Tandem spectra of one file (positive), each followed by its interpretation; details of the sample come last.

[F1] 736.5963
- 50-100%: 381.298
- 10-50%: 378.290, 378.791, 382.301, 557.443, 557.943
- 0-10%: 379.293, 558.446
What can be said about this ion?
Not annotated. It comes off at 16.3 min.

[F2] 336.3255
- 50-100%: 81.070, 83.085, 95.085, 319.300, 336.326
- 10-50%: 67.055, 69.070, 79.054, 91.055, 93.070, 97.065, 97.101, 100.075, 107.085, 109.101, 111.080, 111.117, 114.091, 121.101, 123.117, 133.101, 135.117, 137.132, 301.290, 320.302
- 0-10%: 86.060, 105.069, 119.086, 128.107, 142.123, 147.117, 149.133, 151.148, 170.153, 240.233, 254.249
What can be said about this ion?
C22H42NO+; most likely C22H41NO as [M+H]+. No structure assigned. Confidence 0.93. It comes off at 16.7 min.
Annotated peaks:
  336.326 C22H42NO+ (precursor)
  319.300 C22H39O+ loss of NH3
  301.290 C22H37+ loss of H2O + NH3
  254.249 C16H32NO+ loss of C6H10
  170.153 C10H20NO+
  151.148 C11H19+
  149.133 C11H17+
  147.117 C11H15+
  142.123 C8H16NO+
  137.132 C10H17+
  135.117 C10H15+
  133.101 C10H13+
  128.107 C7H14NO+
  123.117 C9H15+
  121.101 C9H13+
  119.086 C9H11+
  114.091 C6H12NO+
  111.117 C8H15+
  111.080 C7H11O+
  109.101 C8H13+
  107.085 C8H11+
  105.069 C8H9+
  100.075 C5H10NO+
  97.101 C7H13+
  97.065 C6H9O+
  95.085 C7H11+
  93.070 C7H9+
  91.055 C7H7+
  86.060 C4H8NO+
  83.085 C6H11+
  81.070 C6H9+
  79.054 C6H7+
  69.070 C5H9+
  67.055 C5H7+

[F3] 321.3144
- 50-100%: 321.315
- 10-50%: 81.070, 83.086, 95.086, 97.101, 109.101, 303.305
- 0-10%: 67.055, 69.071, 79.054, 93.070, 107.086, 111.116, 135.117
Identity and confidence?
Composition C22H41O+; not identified further. Confidence 0.99. It comes off at 17.8 min.
Annotated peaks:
  321.315 C22H41O+ (precursor)
  303.305 C22H39+ loss of H2O
  135.117 C10H15+
  111.116 C8H15+
  109.101 C8H13+
  107.086 C8H11+
  97.101 C7H13+
  95.086 C7H11+
  93.070 C7H9+
  83.086 C6H11+
  81.070 C6H9+
  79.054 C6H7+
  67.055 C5H7+

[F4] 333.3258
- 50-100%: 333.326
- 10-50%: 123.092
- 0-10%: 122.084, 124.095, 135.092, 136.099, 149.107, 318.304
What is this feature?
Composition C22H41N2+; not identified further. Confidence 0.99. It comes off at 19.8 min.
Annotated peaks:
  333.326 C22H41N2+ (precursor)
  149.107 C9H13N2+
  135.092 C8H11N2+
  123.092 C7H11N2+
  122.084 C7H10N2+•
Possible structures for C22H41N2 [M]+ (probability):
  30% N,N-dimethyl-1-pentadecylpyridin-1-ium-4-amine, CCCCCCCCCCCCCCC[n+]1ccc(N(C)C)cc1
  70% none of these

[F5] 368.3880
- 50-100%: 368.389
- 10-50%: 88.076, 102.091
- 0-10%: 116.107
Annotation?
C24H50NO+; most likely C24H49NO as [M+H]+. No structure assigned. Confidence 0.99. It comes off at 20.4 min.
Annotated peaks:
  368.389 C24H50NO+ (precursor)
  116.107 C6H14NO+
  102.091 C5H12NO+
  88.076 C4H10NO+
Possible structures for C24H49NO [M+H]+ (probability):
  41% tetracosanamide, CCCCCCCCCCCCCCCCCCCCCCCC(N)=O
  59% none of these

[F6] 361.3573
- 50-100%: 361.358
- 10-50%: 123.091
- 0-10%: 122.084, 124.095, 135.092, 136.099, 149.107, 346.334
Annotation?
C24H45N2+; most likely C24H45N2 as [M]+. No structure assigned. Confidence 0.90. It comes off at 21.5 min.
Annotated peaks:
  361.358 C24H45N2+ (precursor)
  149.107 C9H13N2+
  123.091 C7H11N2+
Possible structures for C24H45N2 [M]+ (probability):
  20% CCCCCCCCCCCCCCCCC[n+]1ccc(N(C)C)cc1 (in silico)
  80% none of these

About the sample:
Organism: Burkholderia cenocepacia
Instrument: impact II
Sample: method: positive mode, impact II; strain: K56-2; genotype: hmgA mutant (pyomelanin-producing); extract: C18 SPE; medium: M9 minimal medium
Data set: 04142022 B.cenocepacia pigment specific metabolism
